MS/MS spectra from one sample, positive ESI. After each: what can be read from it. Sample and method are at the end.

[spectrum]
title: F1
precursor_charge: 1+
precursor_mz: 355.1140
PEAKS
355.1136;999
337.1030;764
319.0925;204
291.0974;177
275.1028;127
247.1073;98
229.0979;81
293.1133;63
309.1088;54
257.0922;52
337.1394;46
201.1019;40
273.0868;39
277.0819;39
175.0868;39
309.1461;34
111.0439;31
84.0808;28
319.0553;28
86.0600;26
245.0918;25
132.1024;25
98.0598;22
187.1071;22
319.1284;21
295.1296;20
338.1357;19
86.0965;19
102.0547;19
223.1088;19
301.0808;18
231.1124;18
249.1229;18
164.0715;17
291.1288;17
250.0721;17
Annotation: C15H19N2O8+; most likely C15H18N2O8 as [M+H]+. No structure assigned. Confidence 0.86. Retention time: 1.0 min.
Peak formulas, by exact mass: m/z 111.0439 C6H7O2+; m/z 175.0868 C10H11N2O+; m/z 201.1019 C12H13N2O+; m/z 229.0979 C13H13N2O2+; m/z 247.1073 C13H15N2O3+; m/z 257.0922 C14H13N2O3+; m/z 273.0868 C14H13N2O4+; m/z 275.1028 C14H15N2O4+; m/z 277.0819 C13H13N2O5+; m/z 291.0974 C14H15N2O5+; m/z 293.1133 C14H17N2O5+; m/z 309.1088 C14H17N2O6+; m/z 319.0925 C15H15N2O6+; m/z 337.1030 C15H17N2O7+; m/z 355.1136 precursor
Possible structures for C15H18N2O8 [M+H]+ (probability): O=C(O)CCCC(NC=CC1=CC(C(=O)O)=NC(C(=O)O)C1)C(=O)O (in silico) 0.08; Nc1c(CC(=O)O)c(N)c(CC(=O)O)c(CC(=O)O)c1CCC(=O)O 0.04; Nc1c(CCC(=O)O)c(CC(=O)O)c(N)c(CC(=O)O)c1CC(=O)O 0.03; other 0.85

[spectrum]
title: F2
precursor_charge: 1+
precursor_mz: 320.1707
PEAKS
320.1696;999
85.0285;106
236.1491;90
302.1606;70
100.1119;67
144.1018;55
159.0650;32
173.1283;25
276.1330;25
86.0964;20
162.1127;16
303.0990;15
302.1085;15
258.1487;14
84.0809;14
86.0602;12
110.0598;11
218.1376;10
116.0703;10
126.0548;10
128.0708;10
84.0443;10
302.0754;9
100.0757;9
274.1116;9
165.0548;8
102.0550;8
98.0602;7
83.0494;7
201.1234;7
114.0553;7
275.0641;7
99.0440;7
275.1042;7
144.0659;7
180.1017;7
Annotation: Tentative composition C14H26NO7+. Confidence 0.52. Retention time: 0.9 min.
Peak formulas, by exact mass: m/z 83.0494 C5H7O+; m/z 84.0443 C4H6NO+; m/z 84.0809 C5H10N+; m/z 85.0285 C4H5O2+; m/z 86.0602 C4H8NO+; m/z 86.0964 C5H12N+; m/z 98.0602 C5H8NO+; m/z 99.0440 C5H7O2+; m/z 100.0757 C5H10NO+; m/z 100.1119 C6H14N+; m/z 102.0550 C4H8NO2+; m/z 110.0598 C6H8NO+; m/z 114.0553 C5H8NO2+; m/z 116.0703 C5H10NO2+; m/z 126.0548 C6H8NO2+; m/z 128.0708 C6H10NO2+; m/z 144.0659 C6H10NO3+; m/z 144.1018 C7H14NO2+; m/z 159.0650 C7H11O4+; m/z 162.1127 C7H16NO3+; m/z 165.0548 C9H9O3+; m/z 236.1491 C10H22NO5+; m/z 302.1606 C14H24NO6+; m/z 320.1696 precursor

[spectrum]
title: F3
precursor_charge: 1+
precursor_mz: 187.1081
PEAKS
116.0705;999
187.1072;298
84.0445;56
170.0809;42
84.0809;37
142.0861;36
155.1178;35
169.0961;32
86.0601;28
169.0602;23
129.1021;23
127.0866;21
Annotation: C8H15N2O3+; most likely C8H14N2O3 as [M+H]+. No structure assigned. Confidence 0.93. Retention time: 0.9 min.
Peak formulas, by exact mass: m/z 84.0445 C4H6NO+; m/z 116.0705 C5H10NO2+; m/z 170.0809 C8H12NO3+; m/z 187.1072 precursor
Possible structures for C8H14N2O3 [M+H]+ (probability): Alanyl-proline, CC(N)C(=O)N1CCCC1C(=O)O 0.42; other 0.58

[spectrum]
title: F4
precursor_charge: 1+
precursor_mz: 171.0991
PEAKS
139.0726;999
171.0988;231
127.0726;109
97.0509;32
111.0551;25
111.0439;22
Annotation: C5H11N6O+; most likely C5H10N6O as [M+H]+. No structure assigned. Class: Triazines. Confidence 1.00. Retention time: 0.9 min.
Possible structures for C5H10N6O [M+H]+ (probability): 2-N-(methoxymethyl)-1,3,5-triazine-2,4,6-triamine, COCNc1nc(N)nc(N)n1 0.46; other 0.54

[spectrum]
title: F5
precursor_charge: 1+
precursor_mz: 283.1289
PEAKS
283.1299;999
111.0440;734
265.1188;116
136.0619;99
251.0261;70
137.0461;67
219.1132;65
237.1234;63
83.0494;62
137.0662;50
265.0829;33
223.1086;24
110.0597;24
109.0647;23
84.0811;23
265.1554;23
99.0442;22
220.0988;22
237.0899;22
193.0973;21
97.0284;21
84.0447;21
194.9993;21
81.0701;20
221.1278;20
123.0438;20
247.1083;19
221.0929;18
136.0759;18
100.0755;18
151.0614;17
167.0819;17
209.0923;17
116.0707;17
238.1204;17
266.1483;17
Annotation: The ion is C13H19N2O5+. Confidence 0.99. Retention time: 1.3 min.
Peak formulas, by exact mass: m/z 83.0494 C5H7O+; m/z 111.0440 C6H7O2+; m/z 219.1132 C12H15N2O2+; m/z 237.1234 C12H17N2O3+; m/z 265.1188 C13H17N2O4+; m/z 283.1299 precursor

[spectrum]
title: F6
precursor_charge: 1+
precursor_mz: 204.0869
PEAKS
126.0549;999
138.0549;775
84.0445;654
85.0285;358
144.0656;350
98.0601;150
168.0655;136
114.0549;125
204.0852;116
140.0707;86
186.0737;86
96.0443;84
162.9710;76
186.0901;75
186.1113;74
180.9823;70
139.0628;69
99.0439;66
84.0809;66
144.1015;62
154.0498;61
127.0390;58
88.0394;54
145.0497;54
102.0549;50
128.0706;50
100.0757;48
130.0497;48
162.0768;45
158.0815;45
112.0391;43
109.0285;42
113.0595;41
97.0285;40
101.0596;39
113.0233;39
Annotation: The ion is C8H14NO5+. Confidence 1.00. Retention time: 0.9 min.
Peak formulas, by exact mass: m/z 84.0445 C4H6NO+; m/z 84.0809 C5H10N+; m/z 85.0285 C4H5O2+; m/z 88.0394 C3H6NO2+; m/z 96.0443 C5H6NO+; m/z 97.0285 C5H5O2+; m/z 98.0601 C5H8NO+; m/z 99.0439 C5H7O2+; m/z 100.0757 C5H10NO+; m/z 102.0549 C4H8NO2+; m/z 109.0285 C6H5O2+; m/z 112.0391 C5H6NO2+; m/z 113.0595 C6H9O2+; m/z 114.0549 C5H8NO2+; m/z 126.0549 C6H8NO2+; m/z 127.0390 C6H7O3+; m/z 128.0706 C6H10NO2+; m/z 130.0497 C5H8NO3+; m/z 138.0549 C7H8NO2+; m/z 140.0707 C7H10NO2+; m/z 144.0656 C6H10NO3+; m/z 145.0497 C6H9O4+; m/z 154.0498 C7H8NO3+; m/z 158.0815 C7H12NO3+; m/z 162.0768 C6H12NO4+; m/z 168.0655 C8H10NO3+; m/z 204.0852 precursor

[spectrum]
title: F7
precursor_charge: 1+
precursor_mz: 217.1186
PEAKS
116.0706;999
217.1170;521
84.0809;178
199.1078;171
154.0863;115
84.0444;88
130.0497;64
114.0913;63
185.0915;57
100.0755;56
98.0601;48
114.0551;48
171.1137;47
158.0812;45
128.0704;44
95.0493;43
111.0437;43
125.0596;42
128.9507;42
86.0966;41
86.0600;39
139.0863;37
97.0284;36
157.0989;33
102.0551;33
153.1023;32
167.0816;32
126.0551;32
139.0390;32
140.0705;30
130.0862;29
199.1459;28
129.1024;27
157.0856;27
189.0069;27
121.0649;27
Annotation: C9H17N2O4+; most likely C9H16N2O4 as [M+H]+. No structure assigned. Class: Carboxylic acids and derivatives. Confidence 0.92. Retention time: 0.9 min.
Peak formulas, by exact mass: m/z 84.0444 C4H6NO+; m/z 84.0809 C5H10N+; m/z 86.0966 C5H12N+; m/z 95.0493 C6H7O+; m/z 98.0601 C5H8NO+; m/z 100.0755 C5H10NO+; m/z 111.0437 C6H7O2+; m/z 114.0551 C5H8NO2+; m/z 114.0913 C6H12NO+; m/z 116.0706 C5H10NO2+; m/z 125.0596 C7H9O2+; m/z 128.0704 C6H10NO2+; m/z 130.0497 C5H8NO3+; m/z 154.0863 C8H12NO2+; m/z 158.0812 C7H12NO3+; m/z 171.1137 C8H15N2O2+; m/z 185.0915 C8H13N2O3+; m/z 199.1078 C9H15N2O3+; m/z 217.1170 precursor

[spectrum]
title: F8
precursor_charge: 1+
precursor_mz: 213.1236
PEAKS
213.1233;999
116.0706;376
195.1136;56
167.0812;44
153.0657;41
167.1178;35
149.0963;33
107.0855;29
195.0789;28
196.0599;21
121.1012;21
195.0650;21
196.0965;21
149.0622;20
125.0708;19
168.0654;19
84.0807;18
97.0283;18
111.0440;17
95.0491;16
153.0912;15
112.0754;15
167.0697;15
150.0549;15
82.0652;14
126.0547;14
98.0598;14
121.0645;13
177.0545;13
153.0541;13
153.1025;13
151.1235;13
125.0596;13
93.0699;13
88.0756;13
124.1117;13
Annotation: C10H17N2O3+; most likely C10H16N2O3 as [M+H]+. No structure assigned. Class: Carboxylic acids and derivatives. Confidence 0.87. Retention time: 0.9 min.
Peak formulas, by exact mass: m/z 84.0807 C5H10N+; m/z 95.0491 C6H7O+; m/z 97.0283 C5H5O2+; m/z 107.0855 C8H11+; m/z 111.0440 C6H7O2+; m/z 116.0706 C5H10NO2+; m/z 125.0708 C6H9N2O+; m/z 153.0657 C7H9N2O2+; m/z 153.0912 C9H13O2+; m/z 167.0812 C8H11N2O2+; m/z 167.1178 C9H15N2O+; m/z 168.0654 C8H10NO3+; m/z 195.1136 C10H15N2O2+; m/z 196.0965 C10H14NO3+; m/z 213.1233 precursor
Possible structures for C10H16N2O3 [M+H]+ (probability): Pro-Pro, O=C(O)C1CCCN1C(=O)C1CCCN1 0.24; other 0.76

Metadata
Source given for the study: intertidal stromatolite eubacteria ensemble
Instrument: Q Exactive
Study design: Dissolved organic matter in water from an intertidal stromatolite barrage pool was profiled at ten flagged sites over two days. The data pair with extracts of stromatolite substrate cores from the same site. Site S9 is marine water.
Site: S7
Material: pool water (dissolved organic matter)
Extract: methanol (100%)
Setting: stromatolite barrage pool
Method: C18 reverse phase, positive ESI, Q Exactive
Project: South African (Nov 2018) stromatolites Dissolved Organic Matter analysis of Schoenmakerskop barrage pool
